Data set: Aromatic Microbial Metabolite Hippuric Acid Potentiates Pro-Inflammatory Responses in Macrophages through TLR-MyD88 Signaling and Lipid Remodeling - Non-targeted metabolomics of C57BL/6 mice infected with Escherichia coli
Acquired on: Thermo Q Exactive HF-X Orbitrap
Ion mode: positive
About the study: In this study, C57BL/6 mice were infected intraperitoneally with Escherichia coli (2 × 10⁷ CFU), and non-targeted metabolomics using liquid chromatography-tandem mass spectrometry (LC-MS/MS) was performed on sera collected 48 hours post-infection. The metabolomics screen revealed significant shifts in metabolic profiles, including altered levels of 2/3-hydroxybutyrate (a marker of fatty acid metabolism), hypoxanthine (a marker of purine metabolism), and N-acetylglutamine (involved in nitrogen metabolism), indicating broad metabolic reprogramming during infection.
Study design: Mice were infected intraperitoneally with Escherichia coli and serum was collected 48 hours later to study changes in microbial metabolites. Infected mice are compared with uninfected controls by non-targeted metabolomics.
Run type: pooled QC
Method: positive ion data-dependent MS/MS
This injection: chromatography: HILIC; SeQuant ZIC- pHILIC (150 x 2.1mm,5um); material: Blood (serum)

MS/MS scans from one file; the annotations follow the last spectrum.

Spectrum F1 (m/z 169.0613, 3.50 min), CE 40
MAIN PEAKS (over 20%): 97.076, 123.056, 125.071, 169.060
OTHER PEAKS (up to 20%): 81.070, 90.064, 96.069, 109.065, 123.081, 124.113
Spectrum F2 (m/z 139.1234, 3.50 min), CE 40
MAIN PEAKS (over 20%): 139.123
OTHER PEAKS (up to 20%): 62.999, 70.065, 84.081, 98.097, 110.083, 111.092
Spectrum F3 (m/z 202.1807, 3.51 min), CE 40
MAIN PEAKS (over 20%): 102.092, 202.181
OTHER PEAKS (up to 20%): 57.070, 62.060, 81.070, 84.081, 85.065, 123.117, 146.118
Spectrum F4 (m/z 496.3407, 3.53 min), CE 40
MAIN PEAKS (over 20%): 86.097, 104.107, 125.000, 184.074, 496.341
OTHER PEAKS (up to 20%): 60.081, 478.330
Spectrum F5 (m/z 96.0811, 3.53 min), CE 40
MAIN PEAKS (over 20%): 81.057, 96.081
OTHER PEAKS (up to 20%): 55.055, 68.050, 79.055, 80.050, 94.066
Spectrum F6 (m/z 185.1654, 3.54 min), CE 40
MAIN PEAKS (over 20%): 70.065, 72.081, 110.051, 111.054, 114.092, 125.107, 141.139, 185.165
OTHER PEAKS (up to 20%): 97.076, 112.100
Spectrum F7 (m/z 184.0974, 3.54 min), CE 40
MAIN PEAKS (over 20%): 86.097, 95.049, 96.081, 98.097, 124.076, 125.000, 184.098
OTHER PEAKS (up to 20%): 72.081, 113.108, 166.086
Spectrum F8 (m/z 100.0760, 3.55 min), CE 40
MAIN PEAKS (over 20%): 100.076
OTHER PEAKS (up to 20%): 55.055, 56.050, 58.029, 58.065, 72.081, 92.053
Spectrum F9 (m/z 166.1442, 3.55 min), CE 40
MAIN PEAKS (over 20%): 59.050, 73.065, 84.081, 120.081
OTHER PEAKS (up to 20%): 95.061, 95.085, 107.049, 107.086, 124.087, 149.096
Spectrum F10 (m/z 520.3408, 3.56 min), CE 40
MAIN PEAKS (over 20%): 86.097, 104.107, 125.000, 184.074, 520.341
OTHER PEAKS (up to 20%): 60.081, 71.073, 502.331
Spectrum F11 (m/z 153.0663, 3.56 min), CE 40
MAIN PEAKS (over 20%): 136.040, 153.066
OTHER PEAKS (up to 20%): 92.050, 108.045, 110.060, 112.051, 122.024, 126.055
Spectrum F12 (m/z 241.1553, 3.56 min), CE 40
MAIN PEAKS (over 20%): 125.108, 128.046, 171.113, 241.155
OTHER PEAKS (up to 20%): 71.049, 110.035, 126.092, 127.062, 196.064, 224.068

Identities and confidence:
F1 (169.0613): Likely formula C7H8N2O3 ([M+H]+, ion C7H9N2O3+).
Peak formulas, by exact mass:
  81.070: C6H9+ loss of CN2O3
  97.076: C5H9N2+ loss of C2O3
  123.056: C6H7N2O+ loss of CH2O2
  125.071: C6H9N2O+ loss of CO2
  169.060: precursor
F2 (139.1234): Ion formula C8H15N2+; adduct and structure open.
Peak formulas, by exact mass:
  70.065: C4H8N+ loss of C4H7N
  84.081: C5H10N+ loss of C3H5N
  98.097: C6H12N+ loss of C2H3N
  111.092: C6H11N2+ loss of C2H4
  139.123: precursor
F3 (202.1807): C11H23NO2, seen as [M+H]+. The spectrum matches 4-Hydroxy-1-(2-hydroxyethyl)-2,2,6,6-tetramethylpiperidine, CC1(C)CC(O)CC(C)(C)N1CCO (MSI level 2).
Peak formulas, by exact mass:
  62.060: C2H8NO+
  81.070: C6H9+
  84.081: C5H10N+ tetrahydropyridinium (piperidine type)
  85.065: C5H9O+
  102.092: C5H12NO+
  123.117: C9H15+ loss of C2H9NO2
  146.118: C7H16NO2+ loss of C4H8
  202.181: precursor
F4 (496.3407): lysophosphatidylcholine; LPC 16:0; C24H50NO7P; [M+H]+.
Peak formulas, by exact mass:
  60.081: C3H10N+
  86.097: C5H12N+
  104.107: C5H14NO+
  125.000: C2H6O4P+
  184.074: C5H15NO4P+
  478.330: C24H49NO6P+ loss of H2O
  496.341: precursor
F5 (96.0811): Ion formula C6H10N+; adduct and structure open.
Peak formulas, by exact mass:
  55.055: C4H7+ loss of C2H3N
  68.050: C4H6N+ loss of C2H4
  79.055: C6H7+ loss of NH3
  80.050: C5H6N+ loss of CH4
  96.081: precursor
F6 (185.1654): Tentative composition C10H21N2O+.
Peak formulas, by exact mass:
  70.065: C4H8N+
  72.081: C4H10N+
  97.076: C5H9N2+ loss of C5H12O
  114.092: C6H12NO+ loss of C4H9N
  125.107: C7H13N2+ loss of C3H8O
  141.139: C8H17N2+ loss of C2H4O
  185.165: precursor
F7 (184.0974): Ion formula C9H14NO3+; adduct and structure open.
Peak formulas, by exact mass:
  72.081: C4H10N+
  86.097: C5H12N+ loss of C4H2O3
  95.049: C6H7O+ loss of C3H7NO2
  96.081: C6H10N+ loss of C3H4O3
  98.097: C6H12N+ loss of C3H2O3
  124.076: C7H10NO+ loss of C2H4O2
  166.086: C9H12NO2+ loss of H2O
  184.098: precursor
Possible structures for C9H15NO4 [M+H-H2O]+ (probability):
  CC(=CC(=O)NCCC(=O)O)CCO (in silico) 0.12
  other 0.88
F8 (100.0760): Ion formula C5H10NO+; adduct and structure open.
Peak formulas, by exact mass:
  55.055: C4H7+ loss of CH3NO
  56.050: C3H6N+ loss of C2H4O
  58.029: C2H4NO+ loss of C3H6
  58.065: C3H8N+ loss of C2H2O
  72.081: C4H10N+ loss of CO
  100.076: precursor
Possible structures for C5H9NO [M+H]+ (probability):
  3-propan-2-ylaziridin-2-one, CC(C)C1NC1=O 0.07
  alpha-Valerolactam, CCCC1NC1=O 0.05
  1-Formylpyrrolidine, O=CN1CCCC1 0.05
  other 0.83
F9 (166.1442): Ion formula C7H20NO3+; adduct and structure open.
Peak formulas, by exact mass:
  59.050: C3H7O+
  73.065: C4H9O+ loss of C3H11NO2
  95.085: C7H11+ loss of H9NO3
F10 (520.3408): LPC 18:2, C26H50NO7P, [M+H]+; lysophosphatidylcholine by its class-specific fragments.
Peak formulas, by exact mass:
  60.081: C3H10N+
  86.097: C5H12N+
  104.107: C5H14NO+
  125.000: C2H6O4P+
  184.074: C5H15NO4P+
  502.331: C26H49NO6P+ loss of H2O
  520.341: precursor
F11 (153.0663): N1-Methyl-2-pyridone-5-carboxamide, Cn1cc(C(N)=O)ccc1=O; C7H8N2O2, [M+H]+. No standard was run.
Peak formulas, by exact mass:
  92.050: C6H6N+ loss of CH3NO2
  108.045: C6H6NO+ loss of CH3NO
  110.060: C6H8NO+ loss of HNCO
  136.040: C7H6NO2+ loss of NH3
  153.066: precursor
Possible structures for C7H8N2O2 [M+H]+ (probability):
  N1-Methyl-2-pyridone-5-carboxamide, Cn1cc(C(N)=O)ccc1=O 0.94
  other 0.06
F12 (241.1553): Ion formula C12H21N2O3+; adduct and structure open.
Peak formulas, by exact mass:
  71.049: C4H7O+
  125.108: C7H13N2+
  126.092: C7H12NO+
  171.113: C8H15N2O2+ loss of C4H6O
  241.155: precursor
